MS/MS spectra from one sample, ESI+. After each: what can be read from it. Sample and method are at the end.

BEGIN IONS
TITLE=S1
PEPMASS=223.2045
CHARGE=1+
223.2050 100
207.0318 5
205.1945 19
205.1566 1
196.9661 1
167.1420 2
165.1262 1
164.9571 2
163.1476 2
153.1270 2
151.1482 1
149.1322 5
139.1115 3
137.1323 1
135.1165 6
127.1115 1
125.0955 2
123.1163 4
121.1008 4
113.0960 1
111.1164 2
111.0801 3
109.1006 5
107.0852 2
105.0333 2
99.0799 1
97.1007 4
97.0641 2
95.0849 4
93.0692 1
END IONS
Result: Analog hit: FA 14:1 | [M+H-H2O]+ | delta +14.0157 | +CH2. That gives C15H27O+. Probably one more CH2 (methylated form or homolog); the site is not known. The link is tentative. RT 17.4 min.
Assigned peaks: m/z 223.2050 precursor; m/z 205.1945 C15H25+ loss of H2O; m/z 167.1420 C11H19O+ loss of C4H8; m/z 163.1476 C12H19+ loss of C3H8O; m/z 153.1270 C10H17O+ loss of C5H10; m/z 151.1482 C11H19+ loss of C4H8O; m/z 149.1322 C11H17+ loss of C4H10O; m/z 139.1115 C9H15O+ loss of C6H12; m/z 137.1323 C10H17+ loss of C5H10O; m/z 135.1165 C10H15+ loss of C5H12O; m/z 127.1115 C8H15O+ loss of C7H12; m/z 125.0955 C8H13O+ loss of C7H14; m/z 123.1163 C9H15+; m/z 121.1008 C9H13+; m/z 113.0960 C7H13O+; m/z 111.1164 C8H15+; m/z 111.0801 C7H11O+; m/z 109.1006 C8H13+; m/z 107.0852 C8H11+; m/z 99.0799 C6H11O+; m/z 97.1007 C7H13+; m/z 97.0641 C6H9O+; m/z 95.0849 C7H11+; m/z 93.0692 C7H9+

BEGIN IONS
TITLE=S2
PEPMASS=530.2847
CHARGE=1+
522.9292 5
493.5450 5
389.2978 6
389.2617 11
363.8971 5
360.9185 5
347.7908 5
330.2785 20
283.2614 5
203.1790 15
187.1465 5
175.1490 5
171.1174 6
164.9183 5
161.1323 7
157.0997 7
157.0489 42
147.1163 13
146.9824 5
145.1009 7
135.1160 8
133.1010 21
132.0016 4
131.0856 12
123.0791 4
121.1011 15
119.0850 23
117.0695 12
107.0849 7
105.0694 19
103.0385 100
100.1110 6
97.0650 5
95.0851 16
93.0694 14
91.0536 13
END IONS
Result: Ion C26H45NO8P+, likely [M+H]+ of C26H44NO8P; structure open. Class: Glycerophospholipids. RT 17.1 min.
Chance of each structure for C26H44NO8P [M+H]+: CCCCCC=CCC=CCC=CCC=CCCCC(=O)OCC(COP(=O)(O)OCCN)OC=O (in silico) (7%); CCCCCC=CCC=CCC=CCC=CCCCC(=O)OC(COC=O)COP(=O)(O)OCCN (in silico) (6%); not listed (87%)
Assigned peaks: m/z 330.2785 C22H36NO+; m/z 283.2614 C18H35O2+; m/z 203.1790 C15H23+; m/z 161.1323 C12H17+; m/z 157.0489 C7H9O4+; m/z 147.1163 C11H15+; m/z 145.1009 C11H13+; m/z 135.1160 C10H15+; m/z 133.1010 C10H13+; m/z 131.0856 C10H11+; m/z 121.1011 C9H13+; m/z 119.0850 C9H11+; m/z 117.0695 C9H9+; m/z 107.0849 C8H11+; m/z 105.0694 C8H9+; m/z 103.0385 C4H7O3+; m/z 100.1110 C6H14N+; m/z 97.0650 C6H9O+; m/z 95.0851 C7H11+; m/z 93.0694 C7H9+; m/z 91.0536 C7H7+

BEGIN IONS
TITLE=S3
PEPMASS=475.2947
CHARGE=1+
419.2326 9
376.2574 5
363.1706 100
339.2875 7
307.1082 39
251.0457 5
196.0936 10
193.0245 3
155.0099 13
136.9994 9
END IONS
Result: Ion C28H44O4P+, likely [M+H]+ of C28H43O4P; structure open. Class: Organic phosphoric acids and derivatives. RT 16.5 min.
Chance of each structure for C28H43O4P [M+H]+: bis(2,4-ditert-butylphenyl) hydrogen phosphate, CC(C)(C)c1ccc(OP(=O)(O)Oc2ccc(C(C)(C)C)cc2C(C)(C)C)c(C(C)(C)C)c1 (34%); not listed (66%)
Assigned peaks: m/z 419.2326 C24H36O4P+ loss of C4H8; m/z 363.1706 C20H28O4P+; m/z 307.1082 C16H20O4P+; m/z 251.0457 C12H12O4P+; m/z 136.9994 C3H6O4P+

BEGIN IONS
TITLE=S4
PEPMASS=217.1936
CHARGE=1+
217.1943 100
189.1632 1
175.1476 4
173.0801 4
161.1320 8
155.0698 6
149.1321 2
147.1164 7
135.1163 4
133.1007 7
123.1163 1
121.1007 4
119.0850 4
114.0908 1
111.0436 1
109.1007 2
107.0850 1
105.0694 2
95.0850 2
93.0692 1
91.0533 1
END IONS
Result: Ion formula C16H25+; adduct and structure open. RT 18.1 min.
Assigned peaks: m/z 217.1943 precursor; m/z 189.1632 C14H21+ loss of C2H4; m/z 175.1476 C13H19+ loss of C3H6; m/z 161.1320 C12H17+ loss of C4H8; m/z 149.1321 C11H17+ loss of C5H8; m/z 147.1164 C11H15+ loss of C5H10; m/z 135.1163 C10H15+ loss of C6H10; m/z 133.1007 C10H13+ loss of C6H12; m/z 123.1163 C9H15+ loss of C7H10; m/z 121.1007 C9H13+ loss of C7H12; m/z 119.0850 C9H11+ loss of C7H14; m/z 109.1007 C8H13+; m/z 107.0850 C8H11+; m/z 105.0694 C8H9+; m/z 95.0850 C7H11+; m/z 93.0692 C7H9+; m/z 91.0533 C7H7+

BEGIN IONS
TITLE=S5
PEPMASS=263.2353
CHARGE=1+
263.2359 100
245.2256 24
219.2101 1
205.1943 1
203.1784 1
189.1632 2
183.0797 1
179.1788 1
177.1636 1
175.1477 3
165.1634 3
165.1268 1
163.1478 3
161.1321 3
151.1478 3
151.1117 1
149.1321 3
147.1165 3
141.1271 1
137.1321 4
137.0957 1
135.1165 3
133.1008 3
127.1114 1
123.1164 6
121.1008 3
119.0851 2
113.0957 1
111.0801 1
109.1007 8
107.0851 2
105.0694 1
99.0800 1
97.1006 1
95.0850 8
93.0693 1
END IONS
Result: Ion formula C18H31O+; adduct and structure open. Class: Fatty Acyls. RT 16.6 min.
Assigned peaks: m/z 263.2359 precursor; m/z 245.2256 C18H29+ loss of H2O; m/z 189.1632 C14H21+ loss of C4H10O; m/z 179.1788 C13H23+ loss of C5H8O; m/z 177.1636 C13H21+ loss of C5H10O; m/z 175.1477 C13H19+ loss of C5H12O; m/z 165.1634 C12H21+ loss of C6H10O; m/z 163.1478 C12H19+; m/z 161.1321 C12H17+; m/z 151.1478 C11H19+; m/z 149.1321 C11H17+; m/z 147.1165 C11H15+; m/z 137.1321 C10H17+; m/z 135.1165 C10H15+; m/z 133.1008 C10H13+; m/z 123.1164 C9H15+; m/z 121.1008 C9H13+; m/z 119.0851 C9H11+; m/z 113.0957 C7H13O+; m/z 109.1007 C8H13+; m/z 107.0851 C8H11+; m/z 99.0800 C6H11O+; m/z 97.1006 C7H13+; m/z 95.0850 C7H11+; m/z 93.0693 C7H9+

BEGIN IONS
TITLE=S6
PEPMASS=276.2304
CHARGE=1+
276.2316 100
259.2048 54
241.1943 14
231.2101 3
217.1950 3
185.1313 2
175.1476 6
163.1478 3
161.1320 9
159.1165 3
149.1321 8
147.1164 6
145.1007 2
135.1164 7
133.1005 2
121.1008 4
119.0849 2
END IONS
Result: Ion formula C18H30NO+; adduct and structure open. RT 17.7 min.
Assigned peaks: m/z 276.2316 precursor; m/z 259.2048 C18H27O+ loss of NH3; m/z 241.1943 C18H25+ loss of H2O + NH3; m/z 231.2101 C17H27+ loss of CH3NO; m/z 217.1950 C16H25+ loss of C2H5NO; m/z 175.1476 C13H19+; m/z 163.1478 C12H19+; m/z 161.1320 C12H17+; m/z 159.1165 C12H15+; m/z 149.1321 C11H17+; m/z 147.1164 C11H15+; m/z 135.1164 C10H15+; m/z 133.1005 C10H13+; m/z 121.1008 C9H13+

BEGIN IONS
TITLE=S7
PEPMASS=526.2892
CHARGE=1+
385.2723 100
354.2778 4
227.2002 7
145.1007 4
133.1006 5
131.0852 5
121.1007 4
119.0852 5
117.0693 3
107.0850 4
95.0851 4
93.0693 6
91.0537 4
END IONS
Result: [M+H]+ of LPE 22:6, C27H44NO7P (rule-based lipid annotation). The chain is known only by its carbons and double bonds. RT 16.1 min.
Assigned peaks: m/z 385.2723 C25H37O3+; m/z 354.2778 C24H36NO+; m/z 227.2002 C14H27O2+; m/z 145.1007 C11H13+; m/z 133.1006 C10H13+; m/z 131.0852 C10H11+; m/z 119.0852 C9H11+; m/z 107.0850 C8H11+; m/z 95.0851 C7H11+; m/z 93.0693 C7H9+; m/z 91.0537 C7H7+

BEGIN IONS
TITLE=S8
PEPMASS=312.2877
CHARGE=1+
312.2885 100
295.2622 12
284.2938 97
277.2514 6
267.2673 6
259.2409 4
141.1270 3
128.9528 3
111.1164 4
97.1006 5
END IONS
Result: Ion formula C19H38NO2+; adduct and structure open. RT 17.4 min.
Assigned peaks: m/z 312.2885 precursor; m/z 295.2622 C19H35O2+ loss of NH3; m/z 284.2938 C18H38NO+ loss of CO; m/z 277.2514 C19H33O+ loss of H2O + NH3; m/z 267.2673 C18H35O+ loss of CH3NO; m/z 97.1006 C7H13+

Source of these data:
Sample origin: Homo sapiens
Acquired on: LTQ Orbitrap Velos
Preparation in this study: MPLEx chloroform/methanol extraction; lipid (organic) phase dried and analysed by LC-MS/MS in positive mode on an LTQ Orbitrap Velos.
Material: Calu-3 2B4 cells
Method: lipidomics, positive mode
Treatment: MERS-CoV expressing RFP infection
Time: 3 hours
Study: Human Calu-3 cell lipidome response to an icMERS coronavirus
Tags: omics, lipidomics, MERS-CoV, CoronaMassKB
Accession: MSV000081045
